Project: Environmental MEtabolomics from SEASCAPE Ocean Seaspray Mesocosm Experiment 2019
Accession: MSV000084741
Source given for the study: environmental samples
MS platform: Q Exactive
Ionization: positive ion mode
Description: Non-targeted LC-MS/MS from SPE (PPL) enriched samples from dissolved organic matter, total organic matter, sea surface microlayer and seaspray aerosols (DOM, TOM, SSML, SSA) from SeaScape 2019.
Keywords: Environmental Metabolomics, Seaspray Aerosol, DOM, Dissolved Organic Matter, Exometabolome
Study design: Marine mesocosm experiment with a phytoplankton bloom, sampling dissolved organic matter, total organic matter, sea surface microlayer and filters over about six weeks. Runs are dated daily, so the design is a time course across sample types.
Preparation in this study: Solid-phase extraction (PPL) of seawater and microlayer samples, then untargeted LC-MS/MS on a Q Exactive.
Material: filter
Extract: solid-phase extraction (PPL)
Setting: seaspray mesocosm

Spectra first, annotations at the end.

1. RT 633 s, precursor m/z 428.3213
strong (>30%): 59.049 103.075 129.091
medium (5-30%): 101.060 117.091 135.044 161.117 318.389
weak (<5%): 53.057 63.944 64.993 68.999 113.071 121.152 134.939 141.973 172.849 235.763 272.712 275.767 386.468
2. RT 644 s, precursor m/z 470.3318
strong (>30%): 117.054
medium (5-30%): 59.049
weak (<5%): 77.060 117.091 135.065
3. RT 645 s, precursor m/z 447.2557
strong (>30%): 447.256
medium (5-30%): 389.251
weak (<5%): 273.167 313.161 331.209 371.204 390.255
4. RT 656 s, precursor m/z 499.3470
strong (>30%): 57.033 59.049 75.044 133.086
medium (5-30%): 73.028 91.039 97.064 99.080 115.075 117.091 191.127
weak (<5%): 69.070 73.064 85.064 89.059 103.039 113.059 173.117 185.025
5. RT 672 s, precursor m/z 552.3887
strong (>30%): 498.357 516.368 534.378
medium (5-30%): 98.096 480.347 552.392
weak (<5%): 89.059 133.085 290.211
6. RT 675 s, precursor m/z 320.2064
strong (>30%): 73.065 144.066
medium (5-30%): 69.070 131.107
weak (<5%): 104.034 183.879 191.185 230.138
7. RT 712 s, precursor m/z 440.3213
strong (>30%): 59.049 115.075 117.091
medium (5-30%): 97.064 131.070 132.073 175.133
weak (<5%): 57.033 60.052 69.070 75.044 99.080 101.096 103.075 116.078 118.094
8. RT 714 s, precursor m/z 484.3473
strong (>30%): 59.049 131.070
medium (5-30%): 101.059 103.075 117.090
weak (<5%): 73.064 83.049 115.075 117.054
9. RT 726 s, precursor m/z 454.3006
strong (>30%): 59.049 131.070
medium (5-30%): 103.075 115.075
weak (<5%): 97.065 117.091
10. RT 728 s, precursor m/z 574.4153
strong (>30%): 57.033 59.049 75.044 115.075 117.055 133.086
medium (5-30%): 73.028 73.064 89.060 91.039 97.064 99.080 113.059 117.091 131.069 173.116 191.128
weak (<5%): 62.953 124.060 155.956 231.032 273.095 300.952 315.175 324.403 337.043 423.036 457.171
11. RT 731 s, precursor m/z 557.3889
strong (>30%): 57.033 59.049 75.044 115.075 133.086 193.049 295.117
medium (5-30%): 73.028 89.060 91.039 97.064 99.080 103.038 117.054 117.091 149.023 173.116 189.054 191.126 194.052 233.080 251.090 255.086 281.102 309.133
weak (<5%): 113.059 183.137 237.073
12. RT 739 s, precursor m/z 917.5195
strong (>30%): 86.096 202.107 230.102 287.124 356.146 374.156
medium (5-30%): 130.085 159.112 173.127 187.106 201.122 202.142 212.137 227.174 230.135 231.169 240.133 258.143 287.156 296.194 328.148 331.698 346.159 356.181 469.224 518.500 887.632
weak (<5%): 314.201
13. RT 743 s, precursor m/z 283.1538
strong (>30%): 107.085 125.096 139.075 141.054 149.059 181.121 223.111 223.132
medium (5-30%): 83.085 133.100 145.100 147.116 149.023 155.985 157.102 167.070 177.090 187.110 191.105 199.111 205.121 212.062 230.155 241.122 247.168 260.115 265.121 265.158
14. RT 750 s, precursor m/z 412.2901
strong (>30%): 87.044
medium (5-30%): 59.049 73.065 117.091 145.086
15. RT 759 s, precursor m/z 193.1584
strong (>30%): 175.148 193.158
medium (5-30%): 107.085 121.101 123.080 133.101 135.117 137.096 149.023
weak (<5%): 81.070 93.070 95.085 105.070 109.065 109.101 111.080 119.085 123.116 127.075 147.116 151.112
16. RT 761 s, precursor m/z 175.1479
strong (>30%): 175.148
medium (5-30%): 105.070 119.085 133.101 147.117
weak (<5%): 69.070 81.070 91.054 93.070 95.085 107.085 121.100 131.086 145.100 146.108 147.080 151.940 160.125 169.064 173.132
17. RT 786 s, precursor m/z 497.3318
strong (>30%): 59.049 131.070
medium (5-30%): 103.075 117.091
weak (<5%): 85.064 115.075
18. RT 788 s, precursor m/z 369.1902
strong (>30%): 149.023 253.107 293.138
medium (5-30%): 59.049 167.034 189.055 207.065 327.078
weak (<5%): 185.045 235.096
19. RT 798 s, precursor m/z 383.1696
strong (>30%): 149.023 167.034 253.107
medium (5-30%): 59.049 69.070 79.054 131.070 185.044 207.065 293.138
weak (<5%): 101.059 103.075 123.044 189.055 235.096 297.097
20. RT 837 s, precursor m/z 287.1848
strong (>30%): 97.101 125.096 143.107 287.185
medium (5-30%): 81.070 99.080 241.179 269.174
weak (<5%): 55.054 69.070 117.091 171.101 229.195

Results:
1 (428.3213): Ion C20H46NO8+, likely [M+NH4]+ of C20H42O8; structure open.
Structure candidates for C20H42O8 [M+NH4]+, most likely first: CC(O)COC(C)COC(C)COC(C)COC(C)COC(C)COCCO (in silico), p=0.13; CC(CO)OCC(C)OCC(C)OCC(C)OCC(C)OCC(C)OCCO (in silico), p=0.04; none of these, p=0.83
2 (470.3318): Ion C22H48NO9+, likely [M+NH4]+ of C22H44O9; structure open.
3 (447.2557): Ion C20H40NaO9+, likely [M+Na]+ of C20H40O9; structure open. Likely class: Carboxylic acids and derivatives.
Structure candidates for C20H40O9 [M+Na]+, most likely first: CC(O)COC(C)COC(C)COC(C)COC(C)COC(C)COCC(=O)O (in silico), p=0.13; CC(CO)OCC(C)OCC(C)OCC(C)OCC(C)OCC(C)OCC(=O)O (in silico), p=0.05; O=C(O)COCCCOCCCOCCCOCCCOCCCOCCCO (in silico), p=0.03; none of these, p=0.79
4 (499.3470): The ion is C24H51O10+.
5 (552.3887): The ion is C31H54NO7+.
6 (320.2064): Ion formula probably C15H30NO6+.
7 (440.3213): Ion C21H46NO8+, likely [M+NH4]+ of C21H42O8; structure open.
Structure candidates for C21H42O8 [M+NH4]+, most likely first: CC(O)COC(C)COC(C)COC(C)COC(C)COC(C)COCC1CO1 (in silico), p=0.10; CC(=O)COC(C)COC(C)COC(C)COC(C)COC(C)COC(C)CO (in silico), p=0.03; none of these, p=0.87
8 (484.3473): Ion C23H50NO9+, likely [M+NH4]+ of C23H46O9; structure open.
9 (454.3006): Ion formula probably C21H44NO9+.
10 (574.4153): Ion C27H60NO11+, likely [M+NH4]+ of C27H56O11; structure open.
11 (557.3889): Ion C27H57O11+, likely [M+H]+ of C27H56O11; structure open.
12 (917.5195): No confident match or formula.
13 (283.1538): The ion is C15H23O5+.
14 (412.2901): Ion C19H42NO8+, likely [M+NH4]+ of C19H38O8; structure open.
15 (193.1584): Ion C13H21O+, likely [M+H]+ of C13H20O; structure open.
Structure candidates for C13H20O [M+H]+, most likely first: beta-ionone, CC(=O)C=CC1=C(C)CCCC1(C)C, p=0.26; none of these, p=0.74
16 (175.1479): The ion is C13H19+.
17 (497.3318): The ion is C24H49O10+.
18 (369.1902): Ion C19H29O7+, likely [M+H]+ of C19H28O7; structure open.
19 (383.1696): Ion C19H27O8+, likely [M+H]+ of C19H26O8; structure open.
20 (287.1848): Level 3: related to the [M+H]+ ion of Gemcabene, CC(C)(CCCCOCCCCC(C)(C)C(=O)O)C(=O)O, with -CH4 (-16.0313 Da). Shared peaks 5, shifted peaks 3. That gives C15H26O5 ([M+H]+). The link is tentative.
